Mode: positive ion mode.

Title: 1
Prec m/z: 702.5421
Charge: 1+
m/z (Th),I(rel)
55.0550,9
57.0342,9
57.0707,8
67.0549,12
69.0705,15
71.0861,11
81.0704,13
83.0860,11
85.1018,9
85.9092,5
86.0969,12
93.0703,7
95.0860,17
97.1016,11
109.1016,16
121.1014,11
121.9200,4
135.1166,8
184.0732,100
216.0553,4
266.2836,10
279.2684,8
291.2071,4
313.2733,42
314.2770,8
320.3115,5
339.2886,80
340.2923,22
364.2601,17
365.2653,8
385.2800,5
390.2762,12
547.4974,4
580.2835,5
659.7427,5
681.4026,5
Assigned ions: 313.2733 C19H37O3+, 184.0732 C5H15NO4P+, 109.1016 C8H13+, 95.0860 C7H11+, 81.0704 C6H9+, 69.0705 C5H9+. Ion formula C39H77NO7P+; adduct and structure open. Likely class: Glycerophospholipids. Eluted at 7.2 min.

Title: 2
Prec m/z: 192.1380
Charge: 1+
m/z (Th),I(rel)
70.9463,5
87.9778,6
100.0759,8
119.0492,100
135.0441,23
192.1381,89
Assigned ions: 119.0492 C8H7O+, 100.0759 C5H10NO+. Ion formula C12H18NO+; adduct and structure open. Eluted at 7.2 min.

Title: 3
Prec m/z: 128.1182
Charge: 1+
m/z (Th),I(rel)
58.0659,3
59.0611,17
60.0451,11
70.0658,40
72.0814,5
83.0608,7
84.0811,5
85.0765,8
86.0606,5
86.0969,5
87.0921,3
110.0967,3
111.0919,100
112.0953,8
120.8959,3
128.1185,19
Fragments: 111.0919 C6H11N2+, 85.0765 C4H9N2+, 83.0608 C4H7N2+, 72.0814 C4H10N+, 70.0658 C4H8N+, 59.0611 C2H7N2+. Ion formula C6H14N3+; adduct and structure open. Eluted at 8.1 min.
Ranked candidates for C6H13N3 [M+H]+: 2-(2-methyl-4,5-dihydroimidazol-1-yl)ethanamine, CC1=NCCN1CCN (0.10) | none of these (0.90)

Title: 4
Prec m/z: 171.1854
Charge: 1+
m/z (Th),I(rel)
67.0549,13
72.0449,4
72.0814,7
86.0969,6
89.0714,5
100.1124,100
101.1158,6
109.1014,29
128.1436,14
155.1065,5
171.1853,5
C10H23N2+; most likely C10H22N2 as [M+H]+. No structure assigned. Eluted at 7.3 min.

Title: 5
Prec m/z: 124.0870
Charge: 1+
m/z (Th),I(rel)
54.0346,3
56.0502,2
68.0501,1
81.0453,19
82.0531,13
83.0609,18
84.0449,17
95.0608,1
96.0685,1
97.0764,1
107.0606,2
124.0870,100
Ion formula C6H10N3+; adduct and structure open. Eluted at 7.6 min.

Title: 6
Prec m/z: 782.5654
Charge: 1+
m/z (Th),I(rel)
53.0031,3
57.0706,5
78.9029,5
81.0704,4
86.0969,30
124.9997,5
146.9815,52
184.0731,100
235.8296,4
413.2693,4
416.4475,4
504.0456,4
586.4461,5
Ion formula C42H82NNaO8P+; adduct and structure open. Likely class: Glycerophospholipids. Eluted at 7.4 min.

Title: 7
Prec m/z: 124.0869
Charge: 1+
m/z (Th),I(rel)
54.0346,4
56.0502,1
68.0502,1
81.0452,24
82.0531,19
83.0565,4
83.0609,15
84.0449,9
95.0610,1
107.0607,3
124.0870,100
Ion formula C6H10N3+; adduct and structure open. Eluted at 7.8 min.

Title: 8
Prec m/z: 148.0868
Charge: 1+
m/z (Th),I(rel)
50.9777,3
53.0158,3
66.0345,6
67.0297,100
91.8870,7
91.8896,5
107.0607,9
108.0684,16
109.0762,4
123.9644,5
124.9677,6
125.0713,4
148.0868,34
Assigned ions: 107.0607 C6H7N2+, 67.0297 C3H3N2+. Ion formula C8H10N3+; adduct and structure open. Eluted at 7.5 min.
Ranked candidates for C8H9N3 [M+H]+: 5,7-dimethylimidazo[1,2-a]pyrimidine, Cc1cc(C)n2ccnc2n1 (0.19) | none of these (0.81)

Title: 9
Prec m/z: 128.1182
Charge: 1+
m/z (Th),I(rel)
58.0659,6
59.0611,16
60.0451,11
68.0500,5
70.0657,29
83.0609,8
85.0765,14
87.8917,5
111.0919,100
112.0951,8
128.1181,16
Main product ions: 111.0919 C6H11N2+, 70.0657 C4H8N+, 59.0611 C2H7N2+. Ion formula C6H14N3+; adduct and structure open. Eluted at 7.7 min.
Ranked candidates for C6H13N3 [M+H]+: 2-(2-methyl-4,5-dihydroimidazol-1-yl)ethanamine, CC1=NCCN1CCN (0.10) | none of these (0.90)

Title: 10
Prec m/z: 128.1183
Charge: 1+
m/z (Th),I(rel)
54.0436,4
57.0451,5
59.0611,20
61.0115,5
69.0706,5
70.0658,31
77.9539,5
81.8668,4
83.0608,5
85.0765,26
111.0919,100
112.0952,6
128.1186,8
Peaks explained: 111.0919 C6H11N2+, 85.0765 C4H9N2+, 83.0608 C4H7N2+, 70.0658 C4H8N+, 59.0611 C2H7N2+, 57.0451 C2H5N2+. Ion formula C6H14N3+; adduct and structure open. Eluted at 7.6 min.
Ranked candidates for C6H13N3 [M+H]+: 2-(2-methyl-4,5-dihydroimidazol-1-yl)ethanamine, CC1=NCCN1CCN (0.10) | none of these (0.90)

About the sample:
Source: Homo sapiens
Acquired on: Q Exactive
Study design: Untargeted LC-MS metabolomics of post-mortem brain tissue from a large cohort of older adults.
This injection: material: brain tissue
Dataset: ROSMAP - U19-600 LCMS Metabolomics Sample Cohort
